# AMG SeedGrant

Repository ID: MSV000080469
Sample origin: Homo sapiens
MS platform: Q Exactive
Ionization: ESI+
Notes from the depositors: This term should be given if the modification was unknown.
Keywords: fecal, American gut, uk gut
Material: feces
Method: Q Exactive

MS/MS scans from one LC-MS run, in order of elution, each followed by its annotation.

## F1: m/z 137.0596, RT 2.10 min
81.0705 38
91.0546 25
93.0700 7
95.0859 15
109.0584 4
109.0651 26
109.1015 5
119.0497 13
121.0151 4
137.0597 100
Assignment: [M+H]+ of C8H8O2. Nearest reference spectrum Phenylacetic acid, O=C(O)Cc1ccccc1; the fit is partial, so an isomer is as likely.
Peak assignments: 81.0705 C6H9+ (C2O2 lost); 91.0546 C7H7+ (CH2O2 lost); 93.0700 C7H9+ (CO2 lost); 109.0651 C7H9O+ (CO lost); 119.0497 C8H7O+ (H2O lost); 137.0597 C8H9O2+ precursor

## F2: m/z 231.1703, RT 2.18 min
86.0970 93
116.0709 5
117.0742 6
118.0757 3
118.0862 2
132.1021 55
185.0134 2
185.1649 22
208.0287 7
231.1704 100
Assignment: Tentative: Leucylvaline (C11H22N2O3, [M+H]+), CC(C)CC(N)C(=O)NC(C(=O)O)C(C)C, or a close isomer. The isomer CCCCNCC(=O)NC(C(=O)O)C(C)C fits about as well.
Peak assignments: 86.0970 C5H12N+; 116.0709 C5H10NO2+; 118.0862 C5H12NO2+; 132.1021 C6H14NO2+ (C5H9NO lost); 185.1649 C10H21N2O+ (CH2O2 lost); 231.1704 C11H23N2O3+ precursor

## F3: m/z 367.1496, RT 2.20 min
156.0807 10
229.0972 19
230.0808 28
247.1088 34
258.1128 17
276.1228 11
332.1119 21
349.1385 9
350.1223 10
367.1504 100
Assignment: C17H22N2O7, [M+H]+: Tryptophan 2-C-mannoside or an isomer (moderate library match). NC(Cc1c(C2OC(CO)C(O)C(O)C2O)[nH]c2ccccc12)C(=O)O.
Peak assignments: 229.0972 C13H13N2O2+; 230.0808 C13H12NO3+; 247.1088 C13H15N2O3+; 332.1119 C17H18NO6+ (H2O + NH3 lost); 349.1385 C17H21N2O6+ (H2O lost); 350.1223 C17H20NO7+ (NH3 lost); 367.1504 C17H23N2O7+ precursor
